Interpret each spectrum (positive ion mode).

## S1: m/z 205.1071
strong (>30%): 123.0805 151.0755 [C9H11O2+]
medium (5-30%): 79.0546 [C6H7+] 81.0701 [C6H9+] 95.0856 [C7H11+] 105.0700 [C8H9+] 141.0910 [C8H13O2+] 169.0862 [C9H13O3+] 187.0966 [C9H15O4+]
weak (<5%): 97.0649 109.0649 [C7H9O+] 124.0839 133.0647 [C9H9O+] 149.0237 151.0399 152.0786 168.0258 183.0315 197.0121
Which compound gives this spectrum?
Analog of Hydroxysebacic acid (O=C(O)CCCCCCC(O)CC(=O)O); mass difference -14.0157, -CH2. (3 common, 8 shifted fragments) That gives C9H16O5 ([M+H]+). The scaffold is a hypothesis. Eluted at 1.5 min.

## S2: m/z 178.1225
strong (>30%): 119.0492 [C8H7O+] 178.1227 [C11H16NO+ (precursor)]
medium (5-30%): 58.0656 [C3H8N+] 91.0543 [C7H7+] 147.0440
weak (<5%): 59.0734 119.0851 120.0527 133.1011 149.0237 160.0756 161.0958
Which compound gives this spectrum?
Composition C11H16NO+; not identified further. Eluted at 1.6 min.
Structure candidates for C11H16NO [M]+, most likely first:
  (2-formylphenyl)methyl-trimethylazanium, C[N+](C)(C)Cc1ccccc1C=O 16%
  trimethyl(phenacyl)azanium, C[N+](C)(C)CC(=O)c1ccccc1 9%
  (3-formylphenyl)methyl-trimethylazanium, C[N+](C)(C)Cc1cccc(C=O)c1 6%
  not listed 69%

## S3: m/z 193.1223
strong (>30%): 59.0497 [C3H7O+] 135.0805
medium (5-30%): 57.0340 [C3H5O+] 91.0543 [C7H7+] 93.0700 [C7H9+] 102.0914 105.0700 [C8H9+] 107.0856 [C8H11+] 119.0857 [C9H11+] 123.0805 133.0649 [C9H9O+] 133.1012 147.0805 [C10H11O+] 151.1120 [C10H15O+] 161.0598 175.1119 [C12H15O+] 179.0341 193.1224 [C12H17O2+ (precursor)]
weak (<5%): 71.0495 [C4H7O+] 99.0442 [C5H7O2+] 109.0649 [C7H9O+] 175.0762
What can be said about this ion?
Composition C12H17O2+; not identified further. Eluted at 1.8 min.

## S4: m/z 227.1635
strong (>30%): 99.0441 [C5H7O2+] 109.1012 [C8H13+] 123.0805 125.0962 151.1119 [C10H15O+] 209.1537 [C13H21O2+]
medium (5-30%): 69.0339 [C4H5O+] 71.0495 [C4H7O+] 81.0702 [C6H9+] 93.0700 [C7H9+] 95.0491 [C6H7O+] 97.0649 [C6H9O+] 107.0855 [C8H11+] 109.0648 [C7H9O+] 121.1012 125.0599 [C7H9O2+] 127.0752 [C7H11O2+] 133.1011 149.0962 [C10H13O+] 153.0911 [C9H13O2+] 167.0704 191.1428 [C13H19O+]
Which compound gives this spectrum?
Ion C13H23O3+, likely [M+H]+ of C13H22O3; structure open. Eluted at 1.6 min.

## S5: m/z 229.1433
strong (>30%): 95.0492 [C6H7O+] 99.0441 [C5H7O2+] 135.0805
medium (5-30%): 71.0495 [C4H7O+] 93.0700 [C7H9+] 95.0856 [C7H11+] 107.0856 [C8H11+] 109.0649 [C7H9O+] 111.0804 [C7H11O+] 123.0805 133.1013 151.1119 [C10H15O+] 153.0912 [C9H13O2+] 169.1225 [C10H17O2+] 175.1119 [C12H15O+] 193.1224 [C12H17O2+] 211.1329 [C12H19O3+]
weak (<5%): 99.0805 109.1013 119.0857 165.0913 [C10H13O2+] 193.0861
Which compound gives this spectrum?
Ion C12H21O4+, likely [M+H]+ of C12H20O4; structure open. Eluted at 1.8 min.

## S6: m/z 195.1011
strong (>30%): 107.0856 [C8H11+] 135.0442 [C8H7O2+] 135.0806 149.0963 [C10H13O+] 177.0912 [C11H13O2+] 195.1007 [C11H15O3+ (precursor)]
medium (5-30%): 55.0184 [C3H3O+] 56.9654 72.0811 81.0701 [C6H9+] 89.0598 93.0700 [C7H9+] 95.0491 [C6H7O+] 105.0699 [C8H9+] 109.0650 [C7H9O+] 121.0647 [C8H9O+] 121.1014 131.0858 [C10H11+] 141.0546 [C7H9O3+] 151.0396 [C8H7O3+] 153.0916 [C9H13O2+] 172.9524
What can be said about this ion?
Level 4: C11H15O3+. Eluted at 1.5 min.

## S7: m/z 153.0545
strong (>30%): 95.0492 [C6H7O+] 125.0598 [C7H9O2+]
medium (5-30%): 79.0545 [C6H7+] 93.0699 107.0856 110.0363 111.0442 [C6H7O2+] 111.0804 135.0805 139.0391 [C7H7O3+] 153.0548 [C8H9O3+ (precursor)]
weak (<5%): 56.9653 65.0390 67.0546 81.0337 81.0700 [C6H9+] 96.0525 109.0649 125.0961
What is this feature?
Composition C8H9O3+; not identified further. Possibly formed in the source. Eluted at 1.7 min.

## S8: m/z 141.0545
strong (>30%): 81.0701 95.0492 [C6H7O+] 95.0856 97.0649 [C6H9O+] 113.0961 141.0547 [C7H9O3+ (precursor)]
medium (5-30%): 55.0184 [C3H3O+] 56.9653 57.0340 [C3H5O+] 67.0546 [C5H7+] 71.0495 [C4H7O+] 72.9375 74.0968 85.0286 [C4H5O2+] 99.0442 [C5H7O2+] 111.0078 [C5H3O3+] 113.9638 116.0306 116.9659 123.0805 126.0313 [C6H6O3+•] 131.9744
Annotation?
Ion C7H9O3+, likely [M+H]+ of C7H8O3; structure open. Eluted at 1.6 min.

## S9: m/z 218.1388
strong (>30%): 99.0441 [C5H7O2+] 183.1017 [C10H15O3+]
medium (5-30%): 123.0804 127.0754 [C7H11O2+] 137.0962 [C9H13O+] 155.1067 [C9H15O2+] 165.0912 [C10H13O2+]
weak (<5%): 93.0700 95.0855 119.0856 125.0598 [C7H9O2+] 141.0910 [C8H13O2+] 147.0804 184.1050
Which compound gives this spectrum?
Ion C10H20NO4+, likely [M+NH4]+ of C10H16O4; structure open. Eluted at 1.5 min.
Structure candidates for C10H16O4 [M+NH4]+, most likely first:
  6,9-dioxo-decanoic acid, CC(=O)CCC(=O)CCCCC(=O)O 18%
  not listed 82%

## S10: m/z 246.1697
strong (>30%): 86.0966 95.0492 [C6H7O+] 99.0441 [C5H7O2+] 109.0649 [C7H9O+] 135.0804 153.0911 [C9H13O2+] 169.1224 [C10H17O2+] 193.1224 [C12H17O2+] 211.1329 [C12H19O3+]
medium (5-30%): 71.0495 [C4H7O+] 81.0701 [C6H9+] 93.0699 [C7H9+] 95.0856 [C7H11+] 111.0806 [C7H11O+] 123.0805 133.1012 151.1119 [C10H15O+] 167.1068 [C10H15O2+] 175.1118 [C12H15O+] 193.0860 209.1173 211.0982
Which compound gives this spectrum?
Composition C12H24NO4+; not identified further. Eluted at 1.8 min.

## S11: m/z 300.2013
strong (>30%): 89.0598 [C4H9O2+ from *CCOCCO] 133.0860 283.1750 [C12H27O7+]
medium (5-30%): 177.1123
weak (<5%): 107.0704 195.1225 239.1490 251.1255 281.1338
What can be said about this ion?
C12H26O7, seen as [M+NH4]+; assigned to Hexaethylene glycol, OCCOCCOCCOCCOCCOCCO. Likely class: Organooxygen compounds. Eluted at 1.5 min.
Structure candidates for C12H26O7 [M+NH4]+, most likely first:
  Hexaethylene glycol, OCCOCCOCCOCCOCCOCCO 94%
  not listed 6%

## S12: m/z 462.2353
strong (>30%): 247.1329 [C15H19O3+] 265.1433 [C15H21O4+]
medium (5-30%): 135.0805 161.0963 [C11H13O+] 165.0917 [C10H13O2+] 175.0757 [C11H11O2+] 175.1118 [C12H15O+] 187.1120 [C13H15O+] 199.1115 [C14H15O+] 201.1272 [C14H17O+] 203.1066 [C13H15O2+] 211.1117 [C15H15O+] 217.1225 [C14H17O2+] 229.1225 [C15H17O2+] 266.1457
weak (<5%): 85.0285 95.0492 119.0855 [C9H11+] 137.0963 [C9H13O+] 159.0808 [C11H11O+] 205.0475 235.1319
What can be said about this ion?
Ion C21H36NO10+, likely [M+NH4]+ of C21H32O10; structure open. Likely class: Prenol lipids. Eluted at 1.5 min.
Structure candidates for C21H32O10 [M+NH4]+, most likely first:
  dihydrophaseic acid 4-O-glucoside, CC(C=CC1(O)C2(C)COC1(C)CC(OC1OC(CO)C(O)C(O)C1O)C2)=CC(=O)O 28%
  CC1C2(OC3OC(CO)C(O)C(O)C3O)CC34CC(=O)OC3(CC(O)C4C)C1(C)CO2 5%
  not listed 67%

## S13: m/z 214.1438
strong (>30%): 95.0492 [C6H7O+] 107.0492 [C7H7O+] 107.0856 [C8H11+] 135.0805 140.0469 [C7H8O3+•] 153.0911 [C9H13O2+] 155.0704 [C8H11O3+] 163.0391 167.0704 195.1017
medium (5-30%): 81.0702 [C6H9+] 85.0649 [C5H9O+] 93.0700 [C7H9+] 95.0856 [C7H11+] 99.0442 [C5H7O2+] 109.0649 [C7H9O+] 125.0962 149.0963 [C10H13O+] 156.0741 164.0427 183.0652 185.0810
Best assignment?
Ion C11H20NO3+, likely [M+NH4]+ of C11H16O3; structure open. Eluted at 1.6 min.

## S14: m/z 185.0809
strong (>30%): 125.0597 [C7H9O2+] 153.0547 [C8H9O3+] 185.0809 [C9H13O4+ (precursor)]
medium (5-30%): 110.0363 154.0626 [C8H10O3+•] 170.0574
weak (<5%): 84.9598 139.0390 [C7H7O3+]
Identity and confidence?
C9H12O4, seen as [M+H]+. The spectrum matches 3,4,5-Trimethoxyphenol, COc1cc(O)cc(OC)c1OC (MSI level 2). Class: Benzenoids > Phenols. Eluted at 1.8 min.

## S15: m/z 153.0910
strong (>30%): 95.0492 [C6H7O+]
medium (5-30%): 79.0545 [C6H7+] 93.0700 [C7H9+] 107.0856 [C8H11+] 125.0598 [C7H9O2+] 135.0804 153.0911 [C9H13O2+ (precursor)]
weak (<5%): 56.9653 67.0546 81.0701 96.0525 109.0648 110.0364 111.0442 [C6H7O2+] 111.0805 [C7H11O+] 117.0698 124.0839 131.0361 139.0392
Annotation?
Composition C9H13O2+; not identified further. Eluted at 1.8 min.

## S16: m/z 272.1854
strong (>30%): 58.0657 [C3H8N+] 123.1169 [C9H15+] 272.1855 [C14H26NO4+ (precursor)]
medium (5-30%): 81.0701 [C6H9+] 84.0809 [C5H10N+] 115.0390 [C5H7O3+] 140.1434 [C9H18N+]
weak (<5%): 95.0855 133.0495
Annotation?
Composition C14H26NO4+; not identified further. Eluted at 1.8 min.

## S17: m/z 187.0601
strong (>30%): 127.0390 [C6H7O3+] 155.0340 [C7H7O4+]
medium (5-30%): 81.0701 [C6H9+] 95.0856 109.0285 [C6H5O2+] 109.0649 [C7H9O+] 111.0446 [C6H7O2+] 123.0805 126.0631 141.0546 [C7H9O3+] 141.0909 151.0754 154.0580 169.0861
weak (<5%): 79.0545 105.0700 125.0597 [C7H9O2+] 153.0547 155.0656 156.0372 169.0497 [C8H9O4+] 187.0605 [C8H11O5+ (precursor)]
What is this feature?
Ion C8H11O5+, likely [M+H]+ of C8H10O5; structure open. Eluted at 1.6 min.
Structure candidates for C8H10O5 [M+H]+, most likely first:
  methyl 2-(3-methoxy-5-oxo-2H-furan-2-yl)acetate, COC(=O)CC1OC(=O)C=C1OC 18%
  not listed 82%

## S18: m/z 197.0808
strong (>30%): 151.0392 [C8H7O3+] 179.0704 [C10H11O3+]
medium (5-30%): 73.0287 [C3H5O2+] 125.0598 [C7H9O2+] 151.0749 [C9H11O2+] 182.0575 197.0809 [C10H13O4+ (precursor)]
weak (<5%): 55.0184 83.0494 95.0492 99.0442 109.0649 137.0599 137.0962 149.0599 152.0424
Best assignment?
Composition C10H13O4+; not identified further. Likely class: Organooxygen compounds. Eluted at 1.7 min.

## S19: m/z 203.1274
strong (>30%): 55.0548 [C4H7+] 83.0857 [C6H11+] 111.0805 [C7H11O+] 123.0805 203.1278 [C10H19O4+ (precursor)]
medium (5-30%): 57.0340 [C3H5O+] 67.0547 [C5H7+] 69.0703 [C5H9+] 79.0544 [C6H7+] 81.0701 [C6H9+] 93.0700 [C7H9+] 95.0857 [C7H11+] 102.0914 107.0856 [C8H11+] 129.0910 [C7H13O2+] 141.0911 [C8H13O2+] 151.0755 [C9H11O2+] 153.0908 [C9H13O2+] 169.0860 [C9H13O3+] 187.0967 [C9H15O4+]
weak (<5%): 55.0185 [C3H3O+] 91.0541
What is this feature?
Composition C10H19O4+; not identified further. Eluted at 1.8 min.

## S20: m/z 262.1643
strong (>30%): 81.0701 [C6H9+] 167.1068 [C10H15O2+] 179.1068 [C11H15O2+] 191.1067 [C12H15O2+] 197.1173 [C11H17O3+] 209.1174 [C12H17O3+] 227.1280 [C12H19O4+] 245.1384 [C12H21O5+]
medium (5-30%): 83.0493 [C5H7O+] 95.0492 [C6H7O+] 95.0856 [C7H11+] 99.0442 [C5H7O2+] 101.0598 [C5H9O2+] 111.0803 [C7H11O+] 123.0804 129.0547 [C6H9O3+] 139.0754 [C8H11O2+] 149.0963 [C10H13O+] 151.0755 [C9H11O2+] 151.1121 [C10H15O+] 163.1120 [C11H15O+] 181.1225 [C11H17O2+]
Which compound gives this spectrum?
Composition C12H24NO5+; not identified further. Eluted at 1.8 min.

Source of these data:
Organism: Homo sapiens
Instrument: Q Exactive
Material: oral cavity
Method: C18 positive ESI, Q Exactive
Clinical group: healthy
Extract: ethanol-water (9:1)
Study: Amerindians UrbanizationGradient
Accession: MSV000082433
